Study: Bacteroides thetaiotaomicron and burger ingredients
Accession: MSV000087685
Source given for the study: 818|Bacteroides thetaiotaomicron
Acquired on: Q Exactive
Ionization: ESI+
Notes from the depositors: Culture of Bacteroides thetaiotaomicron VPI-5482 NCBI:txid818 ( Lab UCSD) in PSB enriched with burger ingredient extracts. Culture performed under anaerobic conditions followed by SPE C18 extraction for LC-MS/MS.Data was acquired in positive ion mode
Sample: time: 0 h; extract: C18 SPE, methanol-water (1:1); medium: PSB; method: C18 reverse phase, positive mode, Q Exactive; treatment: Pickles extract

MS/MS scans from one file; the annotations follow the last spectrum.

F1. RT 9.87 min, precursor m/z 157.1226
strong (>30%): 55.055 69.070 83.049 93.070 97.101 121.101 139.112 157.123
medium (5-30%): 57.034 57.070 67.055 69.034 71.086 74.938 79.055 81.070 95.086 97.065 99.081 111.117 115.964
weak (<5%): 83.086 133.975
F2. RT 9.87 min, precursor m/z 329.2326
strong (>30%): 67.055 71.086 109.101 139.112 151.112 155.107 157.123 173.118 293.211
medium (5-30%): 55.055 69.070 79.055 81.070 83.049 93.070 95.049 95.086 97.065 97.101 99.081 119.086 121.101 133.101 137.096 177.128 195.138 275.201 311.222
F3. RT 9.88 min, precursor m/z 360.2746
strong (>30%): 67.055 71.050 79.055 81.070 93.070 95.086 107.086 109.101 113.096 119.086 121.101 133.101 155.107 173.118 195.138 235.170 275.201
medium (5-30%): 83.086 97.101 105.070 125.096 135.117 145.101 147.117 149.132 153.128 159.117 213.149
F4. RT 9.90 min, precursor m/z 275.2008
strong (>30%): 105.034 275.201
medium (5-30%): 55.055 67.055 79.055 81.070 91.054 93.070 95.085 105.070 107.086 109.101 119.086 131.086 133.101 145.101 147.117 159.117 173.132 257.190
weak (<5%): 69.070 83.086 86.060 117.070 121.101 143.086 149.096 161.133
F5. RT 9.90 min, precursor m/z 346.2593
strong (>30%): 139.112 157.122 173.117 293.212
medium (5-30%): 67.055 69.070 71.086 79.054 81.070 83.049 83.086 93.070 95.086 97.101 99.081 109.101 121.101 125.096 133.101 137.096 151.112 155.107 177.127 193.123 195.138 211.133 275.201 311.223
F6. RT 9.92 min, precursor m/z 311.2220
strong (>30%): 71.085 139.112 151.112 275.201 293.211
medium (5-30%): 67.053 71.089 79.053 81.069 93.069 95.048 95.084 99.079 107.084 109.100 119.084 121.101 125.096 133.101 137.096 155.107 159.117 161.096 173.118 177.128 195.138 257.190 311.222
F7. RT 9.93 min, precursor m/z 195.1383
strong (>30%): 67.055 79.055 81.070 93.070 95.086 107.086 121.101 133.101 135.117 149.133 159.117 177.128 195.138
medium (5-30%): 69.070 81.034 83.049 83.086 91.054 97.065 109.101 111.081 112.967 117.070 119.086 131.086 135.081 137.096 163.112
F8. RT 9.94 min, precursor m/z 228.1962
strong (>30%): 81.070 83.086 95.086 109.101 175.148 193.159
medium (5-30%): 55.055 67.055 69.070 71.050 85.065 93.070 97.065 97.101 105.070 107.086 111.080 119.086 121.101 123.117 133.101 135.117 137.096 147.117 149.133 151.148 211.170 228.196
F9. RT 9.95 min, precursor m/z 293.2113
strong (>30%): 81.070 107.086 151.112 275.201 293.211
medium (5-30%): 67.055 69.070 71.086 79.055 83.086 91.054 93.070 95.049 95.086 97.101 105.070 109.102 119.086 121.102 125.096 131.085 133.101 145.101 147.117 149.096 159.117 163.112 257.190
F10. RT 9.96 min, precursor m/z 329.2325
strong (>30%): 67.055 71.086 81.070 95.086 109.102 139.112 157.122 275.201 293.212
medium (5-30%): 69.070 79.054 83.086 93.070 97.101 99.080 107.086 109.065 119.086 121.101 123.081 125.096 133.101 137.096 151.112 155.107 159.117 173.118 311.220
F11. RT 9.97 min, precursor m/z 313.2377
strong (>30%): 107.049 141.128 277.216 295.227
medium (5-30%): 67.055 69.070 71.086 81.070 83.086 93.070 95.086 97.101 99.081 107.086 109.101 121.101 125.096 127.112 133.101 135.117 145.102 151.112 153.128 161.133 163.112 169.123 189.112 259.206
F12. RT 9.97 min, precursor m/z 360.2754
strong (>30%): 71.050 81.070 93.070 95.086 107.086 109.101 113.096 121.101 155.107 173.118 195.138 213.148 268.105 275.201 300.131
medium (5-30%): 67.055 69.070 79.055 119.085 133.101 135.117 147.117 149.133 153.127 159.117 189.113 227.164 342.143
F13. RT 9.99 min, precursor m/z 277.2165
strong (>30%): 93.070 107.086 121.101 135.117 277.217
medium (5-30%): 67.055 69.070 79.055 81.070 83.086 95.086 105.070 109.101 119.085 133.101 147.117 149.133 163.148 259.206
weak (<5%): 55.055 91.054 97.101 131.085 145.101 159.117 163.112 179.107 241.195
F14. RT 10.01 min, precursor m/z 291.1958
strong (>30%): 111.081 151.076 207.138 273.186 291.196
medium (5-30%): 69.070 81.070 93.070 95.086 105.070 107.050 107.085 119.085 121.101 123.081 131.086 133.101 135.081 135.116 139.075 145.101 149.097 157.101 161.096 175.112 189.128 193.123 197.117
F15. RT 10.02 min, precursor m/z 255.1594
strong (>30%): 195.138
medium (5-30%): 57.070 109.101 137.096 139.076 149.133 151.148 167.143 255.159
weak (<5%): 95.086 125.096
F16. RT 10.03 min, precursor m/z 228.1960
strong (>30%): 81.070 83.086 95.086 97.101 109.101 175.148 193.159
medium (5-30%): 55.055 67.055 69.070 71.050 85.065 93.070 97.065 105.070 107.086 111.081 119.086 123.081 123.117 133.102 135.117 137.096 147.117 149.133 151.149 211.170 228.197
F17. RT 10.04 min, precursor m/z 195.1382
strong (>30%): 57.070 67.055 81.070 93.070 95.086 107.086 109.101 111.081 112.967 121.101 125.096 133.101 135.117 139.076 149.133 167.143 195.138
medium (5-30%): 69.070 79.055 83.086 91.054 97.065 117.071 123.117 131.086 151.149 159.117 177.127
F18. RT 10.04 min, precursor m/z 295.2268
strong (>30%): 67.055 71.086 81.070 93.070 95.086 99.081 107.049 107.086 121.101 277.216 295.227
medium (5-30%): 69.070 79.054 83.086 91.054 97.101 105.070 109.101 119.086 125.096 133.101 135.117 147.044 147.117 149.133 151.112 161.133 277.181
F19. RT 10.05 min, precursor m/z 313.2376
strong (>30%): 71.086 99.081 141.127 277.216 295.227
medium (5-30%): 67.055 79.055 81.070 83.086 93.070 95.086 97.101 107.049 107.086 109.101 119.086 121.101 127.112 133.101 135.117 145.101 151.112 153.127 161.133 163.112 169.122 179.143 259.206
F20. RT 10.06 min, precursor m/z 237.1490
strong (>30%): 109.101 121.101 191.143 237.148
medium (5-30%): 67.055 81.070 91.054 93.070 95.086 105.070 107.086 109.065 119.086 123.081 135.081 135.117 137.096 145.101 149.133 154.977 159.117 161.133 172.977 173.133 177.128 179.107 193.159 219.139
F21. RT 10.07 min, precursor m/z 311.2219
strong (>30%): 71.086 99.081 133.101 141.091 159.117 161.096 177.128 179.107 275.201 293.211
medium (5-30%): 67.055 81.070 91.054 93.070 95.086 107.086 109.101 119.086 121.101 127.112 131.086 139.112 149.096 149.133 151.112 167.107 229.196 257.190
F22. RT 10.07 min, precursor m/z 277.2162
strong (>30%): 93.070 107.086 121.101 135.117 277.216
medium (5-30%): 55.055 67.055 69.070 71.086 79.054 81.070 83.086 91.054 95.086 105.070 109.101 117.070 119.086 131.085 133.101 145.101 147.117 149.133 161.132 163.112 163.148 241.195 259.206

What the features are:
F1 (157.1226): Composition C9H17O2+; not identified further.
Peak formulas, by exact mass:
- 157.123 = C9H17O2+ (precursor)
- 139.112 = C9H15O+ (H2O lost)
- 121.101 = C9H13+ (2 H2O lost)
- 111.117 = C8H15+ (CH2O2 lost)
- 99.081 = C6H11O+ (C3H6O lost)
- 97.101 = C7H13+ (C2H4O2 lost)
- 97.065 = C6H9O+ (C3H8O lost)
- 95.086 = C7H11+ (C2H6O2 lost)
- 93.070 = C7H9+ (C2H8O2 lost)
- 83.086 = C6H11+ (C3H6O2 lost)
- 83.049 = C5H7O+ (C4H10O lost)
- 81.070 = C6H9+ (C3H8O2 lost)
- 79.055 = C6H7+ (C3H10O2 lost)
- 71.086 = C5H11+ (C4H6O2 lost)
- 69.070 = C5H9+ (C4H8O2 lost)
- 69.034 = C4H5O+ (C5H12O lost)
- 67.055 = C5H7+ (C4H10O2 lost)
- 57.070 = C4H9+
- 57.034 = C3H5O+
- 55.055 = C4H7+
F2 (329.2326): Composition C18H33O5+; not identified further.
Peak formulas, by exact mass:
- 311.222 = C18H31O4+ (H2O lost)
- 293.211 = C18H29O3+ (2 H2O lost)
- 275.201 = C18H27O2+ (3 H2O lost)
- 195.138 = C12H19O2+
- 177.128 = C12H17O+
- 173.118 = C9H17O3+
- 157.123 = C9H17O2+
- 155.107 = C9H15O2+
- 151.112 = C10H15O+
- 139.112 = C9H15O+
- 137.096 = C9H13O+
- 133.101 = C10H13+
- 121.101 = C9H13+
- 119.086 = C9H11+
- 109.101 = C8H13+
- 99.081 = C6H11O+
- 97.101 = C7H13+
- 97.065 = C6H9O+
- 95.086 = C7H11+
- 95.049 = C6H7O+
- 93.070 = C7H9+
- 83.049 = C5H7O+
- 81.070 = C6H9+
- 79.055 = C6H7+
- 71.086 = C5H11+
- 69.070 = C5H9+
- 67.055 = C5H7+
- 55.055 = C4H7+
F3 (360.2746): Ion C19H38NO5+, likely [M+NH4]+ of C19H34O5; structure open.
Peak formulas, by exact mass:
- 275.201 = C18H27O2+ (CH11NO3 lost)
- 213.149 = C12H21O3+
- 195.138 = C12H19O2+
- 173.118 = C9H17O3+
- 159.117 = C12H15+
- 155.107 = C9H15O2+
- 153.128 = C10H17O+
- 149.132 = C11H17+
- 147.117 = C11H15+
- 145.101 = C11H13+
- 135.117 = C10H15+
- 133.101 = C10H13+
- 125.096 = C8H13O+
- 121.101 = C9H13+
- 119.086 = C9H11+
- 113.096 = C7H13O+
- 109.101 = C8H13+
- 107.086 = C8H11+
- 105.070 = C8H9+
- 97.101 = C7H13+
- 95.086 = C7H11+
- 93.070 = C7H9+
- 83.086 = C6H11+
- 81.070 = C6H9+
- 79.055 = C6H7+
- 71.050 = C4H7O+
- 67.055 = C5H7+
F4 (275.2008): Composition C18H27O2+; not identified further. Class: Fatty Acyls. Possibly formed in the source.
Peak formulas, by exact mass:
- 275.201 = C18H27O2+ (precursor)
- 257.190 = C18H25O+ (H2O lost)
- 173.132 = C13H17+
- 161.133 = C12H17+
- 159.117 = C12H15+
- 149.096 = C10H13O+
- 147.117 = C11H15+
- 145.101 = C11H13+
- 143.086 = C11H11+
- 133.101 = C10H13+
- 131.086 = C10H11+
- 121.101 = C9H13+
- 119.086 = C9H11+
- 117.070 = C9H9+
- 109.101 = C8H13+
- 107.086 = C8H11+
- 105.070 = C8H9+
- 105.034 = C7H5O+
- 95.085 = C7H11+
- 93.070 = C7H9+
- 91.054 = C7H7+
- 83.086 = C6H11+
- 81.070 = C6H9+
- 79.055 = C6H7+
- 69.070 = C5H9+
- 67.055 = C5H7+
- 55.055 = C4H7+
F5 (346.2593): Ion C18H36NO5+, likely [M+NH4]+ of C18H32O5; structure open.
Peak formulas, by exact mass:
- 311.223 = C18H31O4+ (H2O + NH3 lost)
- 293.212 = C18H29O3+ (2 H2O + NH3 lost)
- 275.201 = C18H27O2+ (H9NO3 lost)
- 177.127 = C12H17O+
- 173.117 = C9H17O3+
- 157.122 = C9H17O2+
- 155.107 = C9H15O2+
- 151.112 = C10H15O+
- 139.112 = C9H15O+
- 137.096 = C9H13O+
- 133.101 = C10H13+
- 125.096 = C8H13O+
- 121.101 = C9H13+
- 109.101 = C8H13+
- 99.081 = C6H11O+
- 97.101 = C7H13+
- 95.086 = C7H11+
- 93.070 = C7H9+
- 83.086 = C6H11+
- 83.049 = C5H7O+
- 81.070 = C6H9+
- 79.054 = C6H7+
- 71.086 = C5H11+
- 69.070 = C5H9+
- 67.055 = C5H7+
F6 (311.2220): Composition C18H31O4+; not identified further.
Peak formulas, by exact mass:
- 311.222 = C18H31O4+ (precursor)
- 293.211 = C18H29O3+ (H2O lost)
- 275.201 = C18H27O2+ (2 H2O lost)
- 257.190 = C18H25O+ (3 H2O lost)
- 195.138 = C12H19O2+
- 177.128 = C12H17O+
- 173.118 = C9H17O3+
- 161.096 = C11H13O+
- 159.117 = C12H15+
- 155.107 = C9H15O2+
- 151.112 = C10H15O+
- 139.112 = C9H15O+
- 137.096 = C9H13O+
- 133.101 = C10H13+
- 125.096 = C8H13O+
- 121.101 = C9H13+
- 71.085 = C5H11+
- 67.053 = C5H7+
F7 (195.1383): Composition C12H19O2+; not identified further.
Peak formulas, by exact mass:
- 195.138 = C12H19O2+ (precursor)
- 177.128 = C12H17O+ (H2O lost)
- 163.112 = C11H15O+ (CH4O lost)
- 159.117 = C12H15+ (2 H2O lost)
- 149.133 = C11H17+ (CH2O2 lost)
- 137.096 = C9H13O+ (C3H6O lost)
- 135.117 = C10H15+ (C2H4O2 lost)
- 135.081 = C9H11O+ (C3H8O lost)
- 133.101 = C10H13+ (C2H6O2 lost)
- 131.086 = C10H11+ (C2H8O2 lost)
- 121.101 = C9H13+ (C3H6O2 lost)
- 119.086 = C9H11+ (C3H8O2 lost)
- 117.070 = C9H9+ (C3H10O2 lost)
- 111.081 = C7H11O+ (C5H8O lost)
- 109.101 = C8H13+ (C4H6O2 lost)
- 107.086 = C8H11+ (C4H8O2 lost)
- 97.065 = C6H9O+ (C6H10O lost)
- 95.086 = C7H11+
- 93.070 = C7H9+
- 91.054 = C7H7+
- 83.086 = C6H11+
- 83.049 = C5H7O+
- 81.070 = C6H9+
- 81.034 = C5H5O+
- 79.055 = C6H7+
- 69.070 = C5H9+
- 67.055 = C5H7+
F8 (228.1962): Composition C13H26NO2+; not identified further.
Peak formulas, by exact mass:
- 228.196 = C13H26NO2+ (precursor)
- 211.170 = C13H23O2+ (NH3 lost)
- 193.159 = C13H21O+ (H2O + NH3 lost)
- 175.148 = C13H19+ (2 H2O + NH3 lost)
- 151.148 = C11H19+ (C2H7NO2 lost)
- 149.133 = C11H17+ (C2H9NO2 lost)
- 147.117 = C11H15+ (C2H11NO2 lost)
- 135.117 = C10H15+ (C3H11NO2 lost)
- 133.101 = C10H13+ (C3H13NO2 lost)
- 123.117 = C9H15+
- 121.101 = C9H13+
- 119.086 = C9H11+
- 111.080 = C7H11O+
- 109.101 = C8H13+
- 107.086 = C8H11+
- 105.070 = C8H9+
- 97.101 = C7H13+
- 97.065 = C6H9O+
- 95.086 = C7H11+
- 93.070 = C7H9+
- 85.065 = C5H9O+
- 83.086 = C6H11+
- 81.070 = C6H9+
- 71.050 = C4H7O+
- 69.070 = C5H9+
- 67.055 = C5H7+
- 55.055 = C4H7+
F9 (293.2113): Composition C18H29O3+; not identified further. Possibly formed in the source.
Peak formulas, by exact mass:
- 293.211 = C18H29O3+ (precursor)
- 275.201 = C18H27O2+ (H2O lost)
- 257.190 = C18H25O+ (2 H2O lost)
- 163.112 = C11H15O+
- 159.117 = C12H15+
- 151.112 = C10H15O+
- 149.096 = C10H13O+
- 147.117 = C11H15+
- 145.101 = C11H13+
- 133.101 = C10H13+
- 131.085 = C10H11+
- 125.096 = C8H13O+
- 121.102 = C9H13+
- 119.086 = C9H11+
- 109.102 = C8H13+
- 107.086 = C8H11+
- 105.070 = C8H9+
- 97.101 = C7H13+
- 95.086 = C7H11+
- 95.049 = C6H7O+
- 93.070 = C7H9+
- 91.054 = C7H7+
- 83.086 = C6H11+
- 81.070 = C6H9+
- 79.055 = C6H7+
- 71.086 = C5H11+
- 69.070 = C5H9+
- 67.055 = C5H7+
F10 (329.2325): Composition C18H33O5+; not identified further.
Peak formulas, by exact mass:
- 293.212 = C18H29O3+ (2 H2O lost)
- 275.201 = C18H27O2+ (3 H2O lost)
- 173.118 = C9H17O3+
- 159.117 = C12H15+
- 157.122 = C9H17O2+
- 155.107 = C9H15O2+
- 151.112 = C10H15O+
- 139.112 = C9H15O+
- 137.096 = C9H13O+
- 133.101 = C10H13+
- 125.096 = C8H13O+
- 123.081 = C8H11O+
- 121.101 = C9H13+
- 119.086 = C9H11+
- 109.102 = C8H13+
- 109.065 = C7H9O+
- 107.086 = C8H11+
- 99.080 = C6H11O+
- 97.101 = C7H13+
- 95.086 = C7H11+
- 93.070 = C7H9+
- 83.086 = C6H11+
- 81.070 = C6H9+
- 79.054 = C6H7+
- 71.086 = C5H11+
- 69.070 = C5H9+
- 67.055 = C5H7+
F11 (313.2377): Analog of FA 18:2;O; mass difference +15.9949, +O. That gives C18H32O4 ([M+H]+). The link is tentative.
Peak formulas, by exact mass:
- 295.227 = C18H31O3+ (H2O lost)
- 277.216 = C18H29O2+ (2 H2O lost)
- 259.206 = C18H27O+ (3 H2O lost)
- 169.123 = C10H17O2+
- 163.112 = C11H15O+
- 161.133 = C12H17+
- 153.128 = C10H17O+
- 151.112 = C10H15O+
- 145.102 = C11H13+
- 135.117 = C10H15+
- 133.101 = C10H13+
- 127.112 = C8H15O+
- 125.096 = C8H13O+
- 121.101 = C9H13+
- 109.101 = C8H13+
- 107.086 = C8H11+
- 107.049 = C7H7O+
- 99.081 = C6H11O+
- 97.101 = C7H13+
- 95.086 = C7H11+
- 93.070 = C7H9+
- 83.086 = C6H11+
- 81.070 = C6H9+
- 71.086 = C5H11+
- 69.070 = C5H9+
- 67.055 = C5H7+
F12 (360.2754): Ion C19H38NO5+, likely [M+NH4]+ of C19H34O5; structure open.
Peak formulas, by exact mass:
- 275.201 = C18H27O2+ (CH11NO3 lost)
- 227.164 = C13H23O3+
- 213.148 = C12H21O3+
- 195.138 = C12H19O2+
- 189.113 = C9H17O4+
- 173.118 = C9H17O3+
- 159.117 = C12H15+
- 155.107 = C9H15O2+
- 153.127 = C10H17O+
- 149.133 = C11H17+
- 147.117 = C11H15+
- 135.117 = C10H15+
- 133.101 = C10H13+
- 121.101 = C9H13+
- 119.085 = C9H11+
- 113.096 = C7H13O+
- 109.101 = C8H13+
- 107.086 = C8H11+
- 95.086 = C7H11+
- 93.070 = C7H9+
- 81.070 = C6H9+
- 79.055 = C6H7+
- 71.050 = C4H7O+
- 69.070 = C5H9+
- 67.055 = C5H7+
F13 (277.2165): Composition C18H29O2+; not identified further.
Peak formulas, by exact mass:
- 277.217 = C18H29O2+ (precursor)
- 259.206 = C18H27O+ (H2O lost)
- 241.195 = C18H25+ (2 H2O lost)
- 179.107 = C11H15O2+ (C7H14 lost)
- 163.148 = C12H19+
- 163.112 = C11H15O+
- 159.117 = C12H15+
- 149.133 = C11H17+
- 147.117 = C11H15+
- 145.101 = C11H13+
- 135.117 = C10H15+
- 133.101 = C10H13+
- 131.085 = C10H11+
- 121.101 = C9H13+
- 119.085 = C9H11+
- 109.101 = C8H13+
- 107.086 = C8H11+
- 105.070 = C8H9+
- 97.101 = C7H13+
- 95.086 = C7H11+
- 93.070 = C7H9+
- 91.054 = C7H7+
- 83.086 = C6H11+
- 81.070 = C6H9+
- 79.055 = C6H7+
- 69.070 = C5H9+
- 67.055 = C5H7+
- 55.055 = C4H7+
F14 (291.1958): Composition C18H27O3+; not identified further.
Peak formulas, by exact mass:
- 291.196 = C18H27O3+ (precursor)
- 273.186 = C18H25O2+ (H2O lost)
- 207.138 = C13H19O2+ (C5H8O lost)
- 197.117 = C11H17O3+ (C7H10 lost)
- 193.123 = C12H17O2+ (C6H10O lost)
- 189.128 = C13H17O+
- 175.112 = C12H15O+
- 161.096 = C11H13O+
- 157.101 = C12H13+
- 151.076 = C9H11O2+
- 149.097 = C10H13O+
- 145.101 = C11H13+
- 139.075 = C8H11O2+
- 135.116 = C10H15+
- 135.081 = C9H11O+
- 133.101 = C10H13+
- 131.086 = C10H11+
- 123.081 = C8H11O+
- 121.101 = C9H13+
- 119.085 = C9H11+
- 111.081 = C7H11O+
- 107.085 = C8H11+
- 107.050 = C7H7O+
- 105.070 = C8H9+
- 95.086 = C7H11+
- 93.070 = C7H9+
- 81.070 = C6H9+
- 69.070 = C5H9+
F15 (255.1594): Composition C14H23O4+; not identified further.
Peak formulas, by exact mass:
- 255.159 = C14H23O4+ (precursor)
- 195.138 = C12H19O2+ (C2H4O2 lost)
- 167.143 = C11H19O+ (C3H4O3 lost)
- 151.148 = C11H19+
- 149.133 = C11H17+
- 139.076 = C8H11O2+
- 137.096 = C9H13O+
- 125.096 = C8H13O+
- 109.101 = C8H13+
- 95.086 = C7H11+
- 57.070 = C4H9+
F16 (228.1960): Composition C13H26NO2+; not identified further. Class: Fatty Acyls.
Peak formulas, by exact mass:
- 228.197 = C13H26NO2+ (precursor)
- 211.170 = C13H23O2+ (NH3 lost)
- 193.159 = C13H21O+ (H2O + NH3 lost)
- 175.148 = C13H19+ (2 H2O + NH3 lost)
- 151.149 = C11H19+ (C2H7NO2 lost)
- 149.133 = C11H17+ (C2H9NO2 lost)
- 147.117 = C11H15+ (C2H11NO2 lost)
- 135.117 = C10H15+ (C3H11NO2 lost)
- 133.102 = C10H13+ (C3H13NO2 lost)
- 123.117 = C9H15+
- 123.081 = C8H11O+
- 119.086 = C9H11+
- 111.081 = C7H11O+
- 109.101 = C8H13+
- 107.086 = C8H11+
- 105.070 = C8H9+
- 97.101 = C7H13+
- 97.065 = C6H9O+
- 95.086 = C7H11+
- 93.070 = C7H9+
- 85.065 = C5H9O+
- 83.086 = C6H11+
- 81.070 = C6H9+
- 71.050 = C4H7O+
- 69.070 = C5H9+
- 67.055 = C5H7+
- 55.055 = C4H7+
F17 (195.1382): Composition C12H19O2+; not identified further.
Peak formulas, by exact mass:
- 195.138 = C12H19O2+ (precursor)
- 177.127 = C12H17O+ (H2O lost)
- 167.143 = C11H19O+ (CO lost)
- 159.117 = C12H15+ (2 H2O lost)
- 151.149 = C11H19+ (CO2 lost)
- 149.133 = C11H17+ (CH2O2 lost)
- 139.076 = C8H11O2+ (C4H8 lost)
- 135.117 = C10H15+ (C2H4O2 lost)
- 133.101 = C10H13+ (C2H6O2 lost)
- 131.086 = C10H11+ (C2H8O2 lost)
- 125.096 = C8H13O+ (C4H6O lost)
- 123.117 = C9H15+ (C3H4O2 lost)
- 121.101 = C9H13+ (C3H6O2 lost)
- 117.071 = C9H9+ (C3H10O2 lost)
- 111.081 = C7H11O+ (C5H8O lost)
- 109.101 = C8H13+ (C4H6O2 lost)
- 107.086 = C8H11+ (C4H8O2 lost)
- 97.065 = C6H9O+ (C6H10O lost)
- 95.086 = C7H11+
- 93.070 = C7H9+
- 91.054 = C7H7+
- 83.086 = C6H11+
- 81.070 = C6H9+
- 79.055 = C6H7+
- 69.070 = C5H9+
- 67.055 = C5H7+
- 57.070 = C4H9+
F18 (295.2268): Composition C18H31O3+; not identified further.
Peak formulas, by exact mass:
- 295.227 = C18H31O3+ (precursor)
- 277.216 = C18H29O2+ (H2O lost)
- 161.133 = C12H17+
- 151.112 = C10H15O+
- 149.133 = C11H17+
- 147.117 = C11H15+
- 135.117 = C10H15+
- 133.101 = C10H13+
- 125.096 = C8H13O+
- 121.101 = C9H13+
- 119.086 = C9H11+
- 109.101 = C8H13+
- 107.086 = C8H11+
- 107.049 = C7H7O+
- 105.070 = C8H9+
- 99.081 = C6H11O+
- 97.101 = C7H13+
- 95.086 = C7H11+
- 93.070 = C7H9+
- 91.054 = C7H7+
- 83.086 = C6H11+
- 81.070 = C6H9+
- 79.054 = C6H7+
- 71.086 = C5H11+
- 69.070 = C5H9+
- 67.055 = C5H7+
F19 (313.2376): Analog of FA 18:2;O; mass difference +15.9949, +O. Ion C18H33O4+, neutral C18H32O4. Probably an extra oxygen (hydroxylated or oxidized form); the site is not known. The formula is firmer than the structure.
Peak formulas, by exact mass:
- 295.227 = C18H31O3+ (H2O lost)
- 277.216 = C18H29O2+ (2 H2O lost)
- 259.206 = C18H27O+ (3 H2O lost)
- 179.143 = C12H19O+
- 169.122 = C10H17O2+
- 163.112 = C11H15O+
- 161.133 = C12H17+
- 153.127 = C10H17O+
- 151.112 = C10H15O+
- 145.101 = C11H13+
- 135.117 = C10H15+
- 133.101 = C10H13+
- 127.112 = C8H15O+
- 121.101 = C9H13+
- 119.086 = C9H11+
- 109.101 = C8H13+
- 107.086 = C8H11+
- 107.049 = C7H7O+
- 99.081 = C6H11O+
- 97.101 = C7H13+
- 95.086 = C7H11+
- 93.070 = C7H9+
- 83.086 = C6H11+
- 81.070 = C6H9+
- 79.055 = C6H7+
- 71.086 = C5H11+
- 67.055 = C5H7+
F20 (237.1490): Composition C14H21O3+; not identified further.
Peak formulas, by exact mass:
- 237.148 = C14H21O3+ (precursor)
- 219.139 = C14H19O2+ (H2O lost)
- 193.159 = C13H21O+ (CO2 lost)
- 191.143 = C13H19O+ (CH2O2 lost)
- 179.107 = C11H15O2+ (C3H6O lost)
- 177.128 = C12H17O+ (C2H4O2 lost)
- 173.133 = C13H17+ (CH2O2 + H2O lost)
- 161.133 = C12H17+ (C2H4O3 lost)
- 159.117 = C12H15+ (C2H6O3 lost)
- 149.133 = C11H17+ (C3H4O3 lost)
- 145.101 = C11H13+ (C3H8O3 lost)
- 137.096 = C9H13O+
- 135.117 = C10H15+
- 135.081 = C9H11O+
- 123.081 = C8H11O+
- 121.101 = C9H13+
- 119.086 = C9H11+
- 109.101 = C8H13+
- 109.065 = C7H9O+
- 107.086 = C8H11+
- 105.070 = C8H9+
- 95.086 = C7H11+
- 93.070 = C7H9+
- 91.054 = C7H7+
- 81.070 = C6H9+
- 67.055 = C5H7+
Possible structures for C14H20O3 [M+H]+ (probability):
- CC1=C(C=CC(C)OC=O)C(C)(C)CCC1=O 0.06
- CC(=O)C=C(C)C12OOC(C=C1C)CC2(C)C 0.04
- none of these 0.90
F21 (311.2219): Composition C18H31O4+; not identified further.
Peak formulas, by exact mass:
- 293.211 = C18H29O3+ (H2O lost)
- 275.201 = C18H27O2+ (2 H2O lost)
- 257.190 = C18H25O+ (3 H2O lost)
- 229.196 = C17H25+ (CH6O4 lost)
- 179.107 = C11H15O2+
- 177.128 = C12H17O+
- 167.107 = C10H15O2+
- 161.096 = C11H13O+
- 159.117 = C12H15+
- 151.112 = C10H15O+
- 149.133 = C11H17+
- 149.096 = C10H13O+
- 141.091 = C8H13O2+
- 139.112 = C9H15O+
- 133.101 = C10H13+
- 131.086 = C10H11+
- 127.112 = C8H15O+
- 121.101 = C9H13+
- 119.086 = C9H11+
- 109.101 = C8H13+
- 107.086 = C8H11+
- 99.081 = C6H11O+
- 95.086 = C7H11+
- 93.070 = C7H9+
- 91.054 = C7H7+
- 81.070 = C6H9+
- 71.086 = C5H11+
- 67.055 = C5H7+
F22 (277.2162): Composition C18H29O2+; not identified further.
Peak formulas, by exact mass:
- 277.216 = C18H29O2+ (precursor)
- 259.206 = C18H27O+ (H2O lost)
- 241.195 = C18H25+ (2 H2O lost)
- 163.148 = C12H19+
- 163.112 = C11H15O+
- 161.132 = C12H17+
- 149.133 = C11H17+
- 147.117 = C11H15+
- 145.101 = C11H13+
- 135.117 = C10H15+
- 133.101 = C10H13+
- 131.085 = C10H11+
- 121.101 = C9H13+
- 119.086 = C9H11+
- 117.070 = C9H9+
- 109.101 = C8H13+
- 107.086 = C8H11+
- 105.070 = C8H9+
- 95.086 = C7H11+
- 93.070 = C7H9+
- 91.054 = C7H7+
- 83.086 = C6H11+
- 81.070 = C6H9+
- 79.054 = C6H7+
- 71.086 = C5H11+
- 69.070 = C5H9+
- 67.055 = C5H7+
- 55.055 = C4H7+
